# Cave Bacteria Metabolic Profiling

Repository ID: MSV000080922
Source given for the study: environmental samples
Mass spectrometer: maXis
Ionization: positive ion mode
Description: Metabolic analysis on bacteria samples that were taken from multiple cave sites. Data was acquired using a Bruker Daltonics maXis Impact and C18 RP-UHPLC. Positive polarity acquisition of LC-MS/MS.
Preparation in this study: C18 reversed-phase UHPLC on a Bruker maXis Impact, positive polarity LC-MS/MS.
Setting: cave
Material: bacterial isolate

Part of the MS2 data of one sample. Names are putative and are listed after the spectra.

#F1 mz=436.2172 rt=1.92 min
436.2167/100 [precursor]  419.1899/19 [C18H28N4NaO6+]  392.1969/13  391.1952/64 [C17H28N4NaO5+]  310.1606/3  309.1604/12  308.1583/66  307.1740/3 [C13H24N4NaO3+]  290.1459/12  266.1136/11  262.1564/7  227.1094/4  221.0911/4  211.1069/23  188.1029/3  180.0230/4  172.0956/5  169.0560/5  138.0528/4  136.0743/5  130.0486/3  129.1007/3
#F2 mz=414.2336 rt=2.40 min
284.1226/18 [C12H18N3O5+]  256.1261/6 [C6H18N5O6+]  245.1344/9  244.1287/100 [C10H18N3O4+]  243.1349/10 [C11H19N2O4+]  239.1443/5  227.1022/19 [C10H15N2O4+]  199.0993/5  197.1290/11 [C10H17N2O2+]  159.0762/11 [C6H11N2O3+]  156.0839/5  155.0822/27 [C7H11N2O2+]  148.0767/5  147.0762/68 [C5H11N2O3+]  143.1184/23 [C7H15N2O+]  141.0646/8  132.1024/7 [C6H14NO2+]  130.0509/25 [C5H8NO3+]  127.0882/13 [C6H11N2O+]  115.0861/5 [C5H11N2O+]  102.0540/5 [C4H8NO2+]  86.0986/4
#F3 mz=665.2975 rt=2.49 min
528.2280/22  500.2315/10  434.1608/12 [C13H28N3O13+]  433.1519/28  416.1467/14  415.1447/43  414.1886/9  346.1223/48  328.1101/12  312.1519/8  310.0994/12  285.1470/10  261.1263/9  233.1423/18 [C12H17N4O+]  218.0823/11  217.0813/100  201.1245/19 [C9H17N2O3+]  199.0713/17  189.0864/54  173.1279/24 [C8H17N2O2+]  171.0755/17 [C7H11N2O3+]  102.0543/9 [C4H8NO2+]
#F4 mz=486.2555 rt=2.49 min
486.2545/28 [precursor]  371.1927/23 [C16H27N4O6+]  244.1649/49 [C11H22N3O3+]  229.1536/100 [C11H21N2O3+]  226.1543/20 [C11H20N3O2+]  226.1189/83 [C10H16N3O3+]  217.1332/28 [C13H17N2O+]  198.1252/30  197.1290/19 [C10H17N2O2+]  196.1436/19 [C10H18N3O+]  183.1487/18 [C10H19N2O+]  148.0584/18  147.0761/22 [C5H11N2O3+]  130.0875/14 [C6H12NO2+]  130.0511/15 [C5H8NO3+]  129.1023/21 [C6H13N2O+]  129.0655/29 [C5H9N2O2+]  120.0795/18 [C8H10N+]  115.0865/18 [C5H11N2O+]  102.0547/18 [C4H8NO2+]  86.0960/14 [C5H12N+]  84.0444/23 [C4H6NO+]
#F5 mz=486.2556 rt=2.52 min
258.1084/9 [C10H16N3O5+]  244.1652/12 [C11H22N3O3+]  241.0823/6 [C10H13N2O5+]  240.0977/10 [C10H14N3O4+]  230.1570/11  229.1547/100 [C11H21N2O3+]  226.1197/10 [C10H16N3O3+]  223.0720/5 [C10H11N2O4+]  217.1328/4 [C13H17N2O+]  212.1018/5 [C9H14N3O3+]  198.1247/4 [C9H16N3O2+]  195.0772/4  183.1503/8 [C10H19N2O+]  181.0965/6 [C9H13N2O2+]  178.0486/4  147.1128/4 [C6H15N2O2+]  147.0764/15 [C5H11N2O3+]  132.0997/5  129.0659/31 [C5H9N2O2+]  115.0870/6 [C5H11N2O+]  102.0553/10 [C4H8NO2+]  84.0447/5 [C4H6NO+]
#F6 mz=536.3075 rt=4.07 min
327.2098/15  326.2079/77  230.1575/10  229.1547/100 [C11H21N2O3+]  195.1132/6 [C10H15N2O2+]  183.1143/6 [C9H15N2O2+]  136.0760/4  126.0557/6 [C6H8NO2+]
#F7 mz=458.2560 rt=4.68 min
422.2319/24 [C26H32NO4+]  384.1823/34 [C22H26NO5+]  367.1662/24  366.1674/32  356.1870/75 [C21H26NO4+]  352.2274/26 [C23H30NO2+]  338.1762/45 [C21H24NO3+]  326.1477/27  325.1439/100 [C20H21O4+]  320.1646/52  311.0909/29  300.1267/28 [C17H18NO4+]  297.1682/25  296.1647/61 [C19H22NO2+]  283.1337/33 [C18H19O3+]  282.1136/38 [C17H16NO3+]  279.1396/61 [C19H19O2+]  269.0811/34 [C16H13O4+]  264.1030/24  251.0708/34 [C16H11O3+]  223.0761/59 [C15H11O2+]  161.0981/26 [C11H13O+]
#F8 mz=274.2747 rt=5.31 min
274.2736/100 [precursor]  257.2643/7  256.2645/20 [C16H34NO+]  235.1584/2  230.2480/7 [C14H32NO+]  223.1633/2  217.1205/2  212.2335/4  193.0863/2  189.1047/2  175.0443/2  170.0960/2  166.0117/2  130.0179/2  116.0725/2  106.0872/15 [C4H12NO2+]  103.0961/2  102.0940/5  98.9737/3  97.0667/2 [C6H9O+]  89.0830/2  88.0755/8 [C4H10NO+]
#F9 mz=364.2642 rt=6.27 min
364.2641/22 [precursor]  240.1383/3  212.1069/4  186.0913/8 [C12H12NO+]  173.0799/11  172.0765/100 [C11H10NO+]
#F10 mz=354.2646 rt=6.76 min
313.2583/7  312.2534/47 [C18H34NO3+]  294.2430/16 [C18H32NO2+]  242.1359/9  224.1310/15  206.1185/15  201.1309/22  200.1295/82 [C10H18NO3+]  196.1372/11  183.1186/17  183.1010/22 [C10H15O3+]  182.1182/100 [C10H16NO2+]  178.1222/12 [C11H16NO+]  166.0955/7  165.0936/26  164.1085/19 [C10H14NO+]  154.1230/18 [C9H16NO+]  147.0865/10  137.0963/9 [C9H13O+]  136.1139/26 [C9H14N+]  119.0865/9 [C9H11+]  109.1031/13 [C8H13+]
#F11 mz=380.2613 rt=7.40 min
380.2589/9 [precursor]  189.0753/12  188.0728/100 [C11H10NO2+]  160.0771/9 [C10H10NO+]  146.0606/5 [C9H8NO+]  134.0612/15 [C8H8NO+]  132.0808/4

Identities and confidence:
F1 (436.2172): Ion C18H31N5NaO6+, likely [M+Na]+ of C18H31N5O6; structure open.
Ranked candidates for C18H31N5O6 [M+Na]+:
- CC(C)CC(N)C(=O)NCC(=O)N1CCCC1C(=O)NC(CCC(N)=O)C(=O)O (in silico) 7%
- CCC(C)C(N)C(=O)NCC(=O)N1CCCC1C(=O)NC(CCC(N)=O)C(=O)O (in silico) 3%
- not listed 90%
F2 (414.2336): Ion C18H32N5O6+, likely [M+H]+ of C18H31N5O6; structure open. Likely class: Polypeptides.
Ranked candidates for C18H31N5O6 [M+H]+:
- CCC(C)C(NC(=O)CN)C(=O)N1CCCC1C(=O)NC(CCC(N)=O)C(=O)O (in silico) 11%
- CC(C)CC(NC(=O)CN)C(=O)N1CCCC1C(=O)NC(CCC(N)=O)C(=O)O (in silico) 5%
- not listed 84%
F3 (665.2975): Ion C26H45N6O14+, likely [M+H]+ of C26H44N6O14; structure open. Likely class: Polypeptides.
F4 (486.2555): Ion C21H36N5O8+, likely [M+H]+ of C21H35N5O8; structure open.
F5 (486.2556): Composition C21H36N5O8+; not identified further.
F6 (536.3075): Ion C26H42N5O7+, likely [M+H]+ of C26H41N5O7; structure open. Likely class: Polypeptides.
Ranked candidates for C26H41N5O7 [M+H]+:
- CCC(C)C(NC(=O)C1CCCN1C(=O)C1CCCN1C(=O)C(NC(=O)C1CCC(=O)N1)C(C)C)C(=O)O (in silico) 10%
- CC(C)CC(NC(=O)C1CCCN1C(=O)C1CCCN1C(=O)C(NC(=O)C1CCC(=O)N1)C(C)C)C(=O)O (in silico) 6%
- not listed 84%
F7 (458.2560): Ion C26H36NO6+, likely [M+H]+ of C26H35NO6; structure open.
F8 (274.2747): Composition C16H36NO2+; not identified further.
Ranked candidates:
- Lauryldiethanolamine, CCCCCCCCCCCCN(CCO)CCO as [M+H]+ 30%
- Palmitic acid, CCCCCCCCCCCCCCCC(=O)O as [M+NH4]+ 18%
- not listed 52%
F9 (364.2642): Composition C25H34NO+; not identified further. Likely class: Prenol lipids.
F10 (354.2646): Composition C20H36NO4+; not identified further.
F11 (380.2613): Ion C25H34NO2+, likely [M+H]+ of C25H33NO2; structure open. Likely class: Prenol lipids.
Ranked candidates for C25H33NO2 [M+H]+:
- aurachin C, CC(C)=CCCC(C)=CCCC(C)=CCc1c(C)n(O)c2ccccc2c1=O 24%
- aurachin B, CC(C)=CCCC(C)=CCCC(C)=CCc1c(O)c(C)[n+]([O-])c2ccccc12 6%
- CC(C)=CCCC(C)=CCCC(C)=CCc1c(C)[nH]c2cccc(O)c2c1=O 4%
- not listed 66%
